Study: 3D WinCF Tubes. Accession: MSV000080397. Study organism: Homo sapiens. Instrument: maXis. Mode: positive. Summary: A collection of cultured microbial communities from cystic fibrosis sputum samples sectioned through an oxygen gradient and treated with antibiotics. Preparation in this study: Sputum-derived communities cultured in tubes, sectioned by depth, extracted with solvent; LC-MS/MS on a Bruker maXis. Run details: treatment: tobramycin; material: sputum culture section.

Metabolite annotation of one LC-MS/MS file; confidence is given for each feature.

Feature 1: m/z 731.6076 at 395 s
(184.071 100%)
(185.075 20%)
(81.069 14%) <C6H9+>
(180.963 11%)
(467.918 11%)
(550.292 11%)
(369.893 11%)
(431.110 11%)
(666.981 11%)
(360.839 10%)
(100.043 10%)
(591.558 10%)
(612.830 9%)
(279.163 9%)
(365.437 9%)
(544.492 9%)
(62.959 9%)
(186.093 9%)
(714.364 9%)
(326.007 9%)
(476.944 9%)
(218.148 9%)
(176.065 8%)
(437.183 8%)
(409.194 8%)
(490.590 8%)
(554.951 8%)
(349.075 8%)
Interpretation: [M+H]+ of SM 36:1;O2, C41H83N2O6P (rule-based lipid annotation).

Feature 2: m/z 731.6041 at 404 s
(184.073 100%)
(104.105 17%)
(185.073 13%)
(86.096 10%) <C5H12N+>
(117.092 10%)
(437.189 10%)
(254.250 9%)
(539.056 9%)
(175.125 9%)
(670.004 9%)
(125.002 9%)
(626.339 9%)
(368.118 8%)
(373.154 8%)
(586.400 8%)
(547.302 8%)
(189.160 8%) <C9H21N2O2+>
(459.250 8%)
(520.335 8%)
(419.179 7%)
(435.182 7%)
(590.127 7%)
(715.561 7%)
(96.919 7%)
(328.287 7%)
(390.973 7%)
(496.344 7%)
(603.042 7%)
Interpretation: sphingomyelin; SM 36:1;O2; C41H83N2O6P; [M+H]+. Only the total of carbons and double bonds is known.

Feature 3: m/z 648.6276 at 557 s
(264.269 100%) <C18H34N+>
(265.269 24%)
(252.266 22%) <C17H34N+>
(282.278 12%) <C18H36NO+>
(300.212 11%)
(266.283 10%) <C18H36N+>
(126.063 10%)
(193.120 9%) <C12H17O2+>
(121.060 9%)
(87.041 9%)
(259.209 9%)
(439.406 9%)
(645.440 9%)
(237.219 8%) <C16H29O+>
(246.135 8%)
(103.087 8%)
(283.277 8%)
(325.717 8%)
(166.134 8%)
(296.298 8%)
(349.354 8%)
(604.323 8%)
(303.237 8%)
(320.223 8%)
(135.098 7%)
(183.171 7%)
(612.610 7%) <C42H78NO+>
(98.981 7%)
Interpretation: Head-group and chain ions give ceramide: Cer 18:1;O2/24:1, C42H81NO3, [M+H]+. Double-bond positions are not determined.

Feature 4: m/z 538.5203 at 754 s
(264.269 100%) <C18H34N+>
(265.271 21%)
(282.281 17%)
(252.267 9%) <C17H34N+>
(266.278 4%)
(82.062 4%)
(95.081 4%)
(520.512 3%)
(110.093 3%)
(256.263 3%)
(144.948 2%)
(136.008 2%)
(396.393 2%)
(382.372 2%)
(117.028 2%)
(108.102 2%)
(247.244 2%)
(271.269 2%)
(283.282 2%)
Interpretation: Head-group and chain ions give ceramide: Cer 18:1;O2/16:0, C34H67NO3, [M+H]+.
